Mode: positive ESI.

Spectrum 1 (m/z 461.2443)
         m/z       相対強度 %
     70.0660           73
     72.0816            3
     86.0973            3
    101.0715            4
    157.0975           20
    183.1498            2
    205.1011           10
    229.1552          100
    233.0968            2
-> Composition C20H37N4O6S+; not identified further. Likely class: Carboxylic acids and derivatives. Confidence 1.00. Retention 3.9 min.
Assigned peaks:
  229.1552 C11H21N2O3+
  157.0975 C7H13N2O2+
  70.0660 C4H8N+

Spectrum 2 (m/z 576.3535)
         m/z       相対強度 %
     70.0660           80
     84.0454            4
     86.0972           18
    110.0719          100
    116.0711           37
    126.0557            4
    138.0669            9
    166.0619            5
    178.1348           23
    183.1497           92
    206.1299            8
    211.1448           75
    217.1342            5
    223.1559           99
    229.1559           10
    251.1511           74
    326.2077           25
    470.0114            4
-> C28H46N7O6+; most likely C28H45N7O6 as [M+H]+. No structure assigned. Likely class: Polypeptides. Confidence 1.00. Retention 4.0 min.
Chance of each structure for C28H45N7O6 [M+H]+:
  CC(C)CC(NC(=O)C1CCCN1C(=O)C(CC(C)C)NC(=O)C(N)Cc1cnc[nH]1)C(=O)N1CCCC1C(=O)O 30%
  CC(C)CC(N)C(=O)NC(Cc1cnc[nH]1)C(=O)N1CCCC1C(=O)NC(CC(C)C)C(=O)N1CCCC1C(=O)O (in silico) 4%
  not listed 66%
Assigned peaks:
  326.2077 C16H28N3O4+
  251.1511 C12H19N4O2+
  229.1559 C11H21N2O3+
  223.1559 C11H19N4O+
  217.1342 C13H17N2O+
  211.1448 C11H19N2O2+
  206.1299 C11H16N3O+
  183.1497 C10H19N2O+
  178.1348 C10H16N3+
  166.0619 C7H8N3O2+
  138.0669 C6H8N3O+
  126.0557 C6H8NO2+
  116.0711 C5H10NO2+
  110.0719 C5H8N3+
  86.0972 C5H12N+
  84.0454 C4H6NO+
  70.0660 C4H8N+

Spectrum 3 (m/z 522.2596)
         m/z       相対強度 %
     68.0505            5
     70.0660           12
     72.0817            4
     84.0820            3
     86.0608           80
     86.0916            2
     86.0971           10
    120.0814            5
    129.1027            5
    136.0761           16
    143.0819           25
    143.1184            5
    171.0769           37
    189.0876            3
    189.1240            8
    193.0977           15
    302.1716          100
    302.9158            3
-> C24H36N5O8+; most likely C24H35N5O8 as [M+H]+. No structure assigned. Likely class: Carboxylic acids and derivatives. Confidence 0.99. Retention 4.0 min.
Chance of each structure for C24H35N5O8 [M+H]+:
  CC(C)CC(NC(=O)CNC(=O)C1CC(O)CN1C(=O)C(Cc1ccc(O)cc1)NC(=O)CN)C(=O)O (in silico) 6%
  CCC(C)C(NC(=O)CNC(=O)C1CC(O)CN1C(=O)C(Cc1ccc(O)cc1)NC(=O)CN)C(=O)O (in silico) 4%
  not listed 90%
Assigned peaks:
  302.1716 C13H24N3O5+
  193.0977 C10H13N2O2+
  189.1240 C8H17N2O3+
  171.0769 C7H11N2O3+
  143.1184 C7H15N2O+
  143.0819 C6H11N2O2+
  136.0761 C8H10NO+
  129.1027 C6H13N2O+
  120.0814 C8H10N+
  86.0971 C5H12N+
  86.0608 C4H8NO+
  72.0817 C4H10N+
  70.0660 C4H8N+
  68.0505 C4H6N+

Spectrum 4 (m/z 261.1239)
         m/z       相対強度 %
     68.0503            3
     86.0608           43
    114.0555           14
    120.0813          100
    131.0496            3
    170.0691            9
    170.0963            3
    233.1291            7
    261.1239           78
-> Composition C14H17N2O3+; not identified further. Likely class: Carboxylic acids and derivatives. Confidence 1.00. Retention 4.1 min.
Assigned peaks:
  261.1239 C14H17N2O3+ (precursor)
  233.1291 C13H17N2O2+ (loss of CO)
  120.0813 C8H10N+ (loss of C6H7NO3)
  114.0555 C5H8NO2+ (loss of C9H9NO)
  86.0608 C4H8NO+ (loss of C10H9NO2)

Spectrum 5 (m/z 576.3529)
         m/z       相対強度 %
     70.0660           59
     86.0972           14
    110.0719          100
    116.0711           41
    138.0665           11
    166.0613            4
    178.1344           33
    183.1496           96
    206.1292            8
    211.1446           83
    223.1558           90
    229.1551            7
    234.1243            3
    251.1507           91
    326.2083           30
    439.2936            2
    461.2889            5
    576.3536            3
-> C28H46N7O6+; most likely C28H45N7O6 as [M+H]+. No structure assigned. Likely class: Polypeptides. Confidence 1.00. Retention 4.1 min.
Chance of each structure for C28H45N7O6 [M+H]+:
  CC(C)CC(NC(=O)C1CCCN1C(=O)C(CC(C)C)NC(=O)C(N)Cc1cnc[nH]1)C(=O)N1CCCC1C(=O)O 30%
  CC(C)CC(N)C(=O)NC(Cc1cnc[nH]1)C(=O)N1CCCC1C(=O)NC(CC(C)C)C(=O)N1CCCC1C(=O)O (in silico) 4%
  not listed 66%
Assigned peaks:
  576.3536 C28H46N7O6+ (precursor)
  461.2889 C23H37N6O4+ (loss of C5H9NO2)
  326.2083 C16H28N3O4+
  229.1551 C11H21N2O3+
  211.1446 C11H19N2O2+
  206.1292 C11H16N3O+
  183.1496 C10H19N2O+
  178.1344 C10H16N3+
  138.0665 C6H8N3O+
  116.0711 C5H10NO2+
  110.0719 C5H8N3+
  86.0972 C5H12N+
  70.0660 C4H8N+

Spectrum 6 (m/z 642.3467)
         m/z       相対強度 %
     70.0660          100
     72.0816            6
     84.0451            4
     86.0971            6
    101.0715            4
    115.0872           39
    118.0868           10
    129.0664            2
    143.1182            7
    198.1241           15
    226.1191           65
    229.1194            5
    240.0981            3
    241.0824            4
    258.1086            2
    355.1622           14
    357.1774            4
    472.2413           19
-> C28H48N7O10+; most likely C28H47N7O10 as [M+H]+. No structure assigned. Confidence 1.00. Retention 4.2 min.
Assigned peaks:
  472.2413 C20H34N5O8+ (loss of C8H14N2O2)
  229.1194 C10H17N2O4+
  226.1191 C10H16N3O3+
  198.1241 C9H16N3O2+
  143.1182 C7H15N2O+
  118.0868 C5H12NO2+
  115.0872 C5H11N2O+
  86.0971 C5H12N+
  84.0451 C4H6NO+
  72.0816 C4H10N+
  70.0660 C4H8N+

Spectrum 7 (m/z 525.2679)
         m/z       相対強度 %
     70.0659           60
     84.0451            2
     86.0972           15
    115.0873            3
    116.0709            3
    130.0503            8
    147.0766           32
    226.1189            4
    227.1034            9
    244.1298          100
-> Composition C23H37N6O8+; not identified further. Likely class: Polypeptides. Confidence 0.94. Retention 4.2 min.
Assigned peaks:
  244.1298 C10H18N3O4+
  227.1034 C10H15N2O4+
  147.0766 C5H11N2O3+
  130.0503 C5H8NO3+
  86.0972 C5H12N+
  70.0659 C4H8N+

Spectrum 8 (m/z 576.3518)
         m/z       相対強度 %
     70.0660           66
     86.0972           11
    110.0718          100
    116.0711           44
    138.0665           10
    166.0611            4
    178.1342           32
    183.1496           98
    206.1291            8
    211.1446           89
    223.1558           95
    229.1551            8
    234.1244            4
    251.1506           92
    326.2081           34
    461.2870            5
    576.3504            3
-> C28H46N7O6+; most likely C28H45N7O6 as [M+H]+. No structure assigned. Likely class: Polypeptides. Confidence 1.00. Retention 4.3 min.
Chance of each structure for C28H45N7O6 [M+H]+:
  CC(C)CC(NC(=O)C1CCCN1C(=O)C(CC(C)C)NC(=O)C(N)Cc1cnc[nH]1)C(=O)N1CCCC1C(=O)O 30%
  CC(C)CC(N)C(=O)NC(Cc1cnc[nH]1)C(=O)N1CCCC1C(=O)NC(CC(C)C)C(=O)N1CCCC1C(=O)O (in silico) 4%
  not listed 66%
Assigned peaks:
  576.3504 C28H46N7O6+ (precursor)
  326.2081 C16H28N3O4+
  229.1551 C11H21N2O3+
  223.1558 C11H19N4O+
  211.1446 C11H19N2O2+
  206.1291 C11H16N3O+
  183.1496 C10H19N2O+
  178.1342 C10H16N3+
  138.0665 C6H8N3O+
  116.0711 C5H10NO2+
  110.0718 C5H8N3+
  86.0972 C5H12N+
  70.0660 C4H8N+

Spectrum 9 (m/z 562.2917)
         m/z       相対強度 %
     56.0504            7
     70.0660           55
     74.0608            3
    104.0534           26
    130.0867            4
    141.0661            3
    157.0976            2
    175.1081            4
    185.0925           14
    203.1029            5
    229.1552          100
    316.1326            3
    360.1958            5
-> C24H44N5O8S+; most likely C24H43N5O8S as [M+H]+. No structure assigned. Confidence 0.96. Retention 4.3 min.
Chance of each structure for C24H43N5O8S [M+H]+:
  CSCCC(NC(=O)C(NC(=O)C(N)C(C)O)C(C)O)C(=O)N1CCCC1C(=O)NC(CC(C)C)C(=O)O (in silico) 7%
  CCC(C)C(NC(=O)C1CCCN1C(=O)C(CCSC)NC(=O)C(NC(=O)C(N)C(C)O)C(C)O)C(=O)O (in silico) 5%
  not listed 88%
Assigned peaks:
  360.1958 C16H30N3O4S+
  229.1552 C11H21N2O3+
  203.1029 C8H15N2O4+
  185.0925 C8H13N2O3+
  104.0534 C4H10NS+
  70.0660 C4H8N+
  56.0504 C3H6N+

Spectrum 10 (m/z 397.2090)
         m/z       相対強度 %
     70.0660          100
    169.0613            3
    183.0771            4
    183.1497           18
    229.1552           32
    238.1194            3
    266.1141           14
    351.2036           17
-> C18H29N4O6+; most likely C18H28N4O6 as [M+H]+. No structure assigned. Likely class: Polypeptides. Confidence 0.91. Retention 4.3 min.
Chance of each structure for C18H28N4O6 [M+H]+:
  CCC(C)C(NC(=O)C1CCCN1C(=O)CNC(=O)C1CCC(=O)N1)C(=O)O (in silico) 11%
  CC(C)CC(NC(=O)C1CCCN1C(=O)CNC(=O)C1CCC(=O)N1)C(=O)O (in silico) 3%
  not listed 86%
Assigned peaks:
  351.2036 C17H27N4O4+ (loss of CH2O2)
  266.1141 C12H16N3O4+ (loss of C6H13NO2)
  229.1552 C11H21N2O3+ (loss of C7H8N2O3)
  183.1497 C10H19N2O+
  70.0660 C4H8N+

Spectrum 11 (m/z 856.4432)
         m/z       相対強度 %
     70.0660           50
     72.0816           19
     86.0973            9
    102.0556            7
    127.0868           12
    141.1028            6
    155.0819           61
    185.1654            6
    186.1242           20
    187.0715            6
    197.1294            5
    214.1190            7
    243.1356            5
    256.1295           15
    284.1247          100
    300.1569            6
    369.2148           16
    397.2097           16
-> C37H62N9O14+; most likely C37H61N9O14 as [M+H]+. No structure assigned. Likely class: Carboxylic acids and derivatives. Confidence 0.98. Retention 4.4 min.
Assigned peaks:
  284.1247 C12H18N3O5+
  256.1295 C11H18N3O4+
  214.1190 C9H16N3O3+
  197.1294 C10H17N2O2+
  187.0715 C7H11N2O4+
  186.1242 C8H16N3O2+
  185.1654 C10H21N2O+
  155.0819 C7H11N2O2+
  141.1028 C7H13N2O+
  127.0868 C6H11N2O+
  102.0556 C4H8NO2+
  86.0973 C5H12N+
  72.0816 C4H10N+
  70.0660 C4H8N+

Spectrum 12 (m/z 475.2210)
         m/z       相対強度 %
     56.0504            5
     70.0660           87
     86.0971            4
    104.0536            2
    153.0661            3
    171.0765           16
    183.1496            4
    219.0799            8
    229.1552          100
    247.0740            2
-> Composition C20H35N4O7S+; not identified further. Confidence 1.00. Retention 4.4 min.
Assigned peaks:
  229.1552 C11H21N2O3+
  183.1496 C10H19N2O+
  171.0765 C7H11N2O3+
  86.0971 C5H12N+
  70.0660 C4H8N+
  56.0504 C3H6N+

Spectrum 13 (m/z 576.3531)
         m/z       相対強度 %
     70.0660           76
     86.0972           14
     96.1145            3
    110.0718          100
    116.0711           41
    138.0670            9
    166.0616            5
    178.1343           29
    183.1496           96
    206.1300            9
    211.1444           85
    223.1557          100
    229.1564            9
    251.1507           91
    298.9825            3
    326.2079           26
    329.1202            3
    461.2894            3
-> C28H46N7O6+; most likely C28H45N7O6 as [M+H]+. No structure assigned. Likely class: Polypeptides. Confidence 1.00. Retention 4.4 min.
Chance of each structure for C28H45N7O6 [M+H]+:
  CC(C)CC(NC(=O)C1CCCN1C(=O)C(CC(C)C)NC(=O)C(N)Cc1cnc[nH]1)C(=O)N1CCCC1C(=O)O 30%
  CC(C)CC(N)C(=O)NC(Cc1cnc[nH]1)C(=O)N1CCCC1C(=O)NC(CC(C)C)C(=O)N1CCCC1C(=O)O (in silico) 4%
  not listed 66%
Assigned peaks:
  326.2079 C16H28N3O4+
  229.1564 C11H21N2O3+
  211.1444 C11H19N2O2+
  206.1300 C11H16N3O+
  183.1496 C10H19N2O+
  178.1343 C10H16N3+
  166.0616 C7H8N3O2+
  138.0670 C6H8N3O+
  116.0711 C5H10NO2+
  110.0718 C5H8N3+
  86.0972 C5H12N+
  70.0660 C4H8N+

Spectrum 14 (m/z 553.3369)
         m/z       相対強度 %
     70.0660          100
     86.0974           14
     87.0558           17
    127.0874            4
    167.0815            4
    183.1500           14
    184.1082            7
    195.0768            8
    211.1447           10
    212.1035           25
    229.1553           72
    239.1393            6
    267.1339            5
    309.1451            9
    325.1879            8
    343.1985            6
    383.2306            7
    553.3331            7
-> C26H45N6O7+; most likely C26H44N6O7 as [M+H]+. No structure assigned. Confidence 0.99. Retention 4.4 min.
Assigned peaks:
  553.3331 C26H45N6O7+ (precursor)
  383.2306 C18H31N4O5+ (loss of C8H14N2O2)
  343.1985 C15H27N4O5+
  325.1879 C15H25N4O4+
  309.1451 C15H21N2O5+
  239.1393 C12H19N2O3+
  229.1553 C11H21N2O3+
  212.1035 C9H14N3O3+
  211.1447 C11H19N2O2+
  195.0768 C9H11N2O3+
  184.1082 C8H14N3O2+
  183.1500 C10H19N2O+
  167.0815 C8H11N2O2+
  127.0874 C6H11N2O+
  87.0558 C3H7N2O+
  86.0974 C5H12N+
  70.0660 C4H8N+

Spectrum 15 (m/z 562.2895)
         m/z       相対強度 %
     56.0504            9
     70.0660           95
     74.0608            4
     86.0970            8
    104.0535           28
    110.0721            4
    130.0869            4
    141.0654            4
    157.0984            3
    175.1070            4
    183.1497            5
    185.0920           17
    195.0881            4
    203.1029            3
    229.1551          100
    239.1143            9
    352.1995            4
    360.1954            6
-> C24H44N5O8S+; most likely C24H43N5O8S as [M+H]+. No structure assigned. Confidence 0.95. Retention 4.4 min.
Chance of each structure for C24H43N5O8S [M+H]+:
  CSCCC(NC(=O)C(NC(=O)C(N)C(C)O)C(C)O)C(=O)N1CCCC1C(=O)NC(CC(C)C)C(=O)O (in silico) 7%
  CCC(C)C(NC(=O)C1CCCN1C(=O)C(CCSC)NC(=O)C(NC(=O)C(N)C(C)O)C(C)O)C(=O)O (in silico) 5%
  not listed 88%
Assigned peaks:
  360.1954 C16H30N3O4S+
  352.1995 C16H26N5O4+
  229.1551 C11H21N2O3+
  195.0881 C8H11N4O2+
  185.0920 C8H13N2O3+
  183.1497 C10H19N2O+
  104.0535 C4H10NS+
  86.0970 C5H12N+
  74.0608 C3H8NO+
  70.0660 C4H8N+
  56.0504 C3H6N+

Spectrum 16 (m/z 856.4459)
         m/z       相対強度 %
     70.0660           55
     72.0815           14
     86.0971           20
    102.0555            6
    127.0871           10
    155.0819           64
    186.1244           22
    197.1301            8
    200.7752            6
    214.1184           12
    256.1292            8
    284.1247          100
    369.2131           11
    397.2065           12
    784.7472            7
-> C37H62N9O14+; most likely C37H61N9O14 as [M+H]+. No structure assigned. Likely class: Carboxylic acids and derivatives. Confidence 0.96. Retention 4.4 min.
Assigned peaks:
  397.2065 C13H29N6O8+
  369.2131 C16H33O9+
  284.1247 C12H18N3O5+
  256.1292 C11H18N3O4+
  214.1184 C7H14N6O2+•
  197.1301 C10H17N2O2+
  186.1244 C8H16N3O2+
  155.0819 C7H11N2O2+
  127.0871 C6H11N2O+
  102.0555 C4H8NO2+
  86.0971 C5H12N+
  72.0815 C4H10N+
  70.0660 C4H8N+

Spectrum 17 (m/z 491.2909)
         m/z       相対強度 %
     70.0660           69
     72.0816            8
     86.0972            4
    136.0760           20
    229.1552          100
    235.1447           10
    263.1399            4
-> Not annotated. Retention 4.5 min.

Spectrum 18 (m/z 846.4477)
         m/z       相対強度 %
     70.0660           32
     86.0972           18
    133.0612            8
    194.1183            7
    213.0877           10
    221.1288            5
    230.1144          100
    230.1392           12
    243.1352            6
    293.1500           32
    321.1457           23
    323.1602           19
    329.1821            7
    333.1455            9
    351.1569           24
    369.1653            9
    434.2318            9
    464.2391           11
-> No confident match or formula. Retention 4.5 min.

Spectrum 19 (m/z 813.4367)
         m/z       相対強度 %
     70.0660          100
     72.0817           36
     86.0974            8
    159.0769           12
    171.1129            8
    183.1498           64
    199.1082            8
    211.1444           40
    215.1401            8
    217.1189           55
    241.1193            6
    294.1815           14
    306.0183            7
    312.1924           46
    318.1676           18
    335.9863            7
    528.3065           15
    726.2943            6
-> C36H61N8O13+; most likely C36H60N8O13 as [M+H]+. No structure assigned. Likely class: Polypeptides. Confidence 0.97. Retention 4.5 min.
Assigned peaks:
  312.1924 C15H26N3O4+
  294.1815 C15H24N3O3+
  241.1193 C11H17N2O4+
  217.1189 C9H17N2O4+
  215.1401 C10H19N2O3+
  211.1444 C11H19N2O2+
  199.1082 C9H15N2O3+
  183.1498 C10H19N2O+
  171.1129 C8H15N2O2+
  159.0769 C6H11N2O3+
  86.0974 C5H12N+
  72.0817 C4H10N+
  70.0660 C4H8N+

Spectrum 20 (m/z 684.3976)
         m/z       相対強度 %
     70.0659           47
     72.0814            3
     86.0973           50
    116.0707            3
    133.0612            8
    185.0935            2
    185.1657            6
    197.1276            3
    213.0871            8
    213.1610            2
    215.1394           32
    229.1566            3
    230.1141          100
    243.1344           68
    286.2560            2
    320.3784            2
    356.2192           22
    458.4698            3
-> Composition C31H54N7O10+; not identified further. Likely class: Carboxylic acids and derivatives. Confidence 0.98. Retention 4.6 min.
Assigned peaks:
  356.2192 C17H30N3O5+
  243.1344 C11H19N2O4+
  230.1141 C9H16N3O4+
  215.1394 C10H19N2O3+
  213.0871 C9H13N2O4+
  185.1657 C10H21N2O+
  133.0612 C4H9N2O3+
  86.0973 C5H12N+
  70.0659 C4H8N+

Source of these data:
Instrument: Q Exactive
Study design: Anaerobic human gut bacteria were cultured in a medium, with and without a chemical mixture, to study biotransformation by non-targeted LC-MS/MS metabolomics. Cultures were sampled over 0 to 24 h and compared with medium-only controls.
Run type: medium control
Extract: methanol-water 1:1
Time: 0 h
Treatment: chemical mixture added
Method: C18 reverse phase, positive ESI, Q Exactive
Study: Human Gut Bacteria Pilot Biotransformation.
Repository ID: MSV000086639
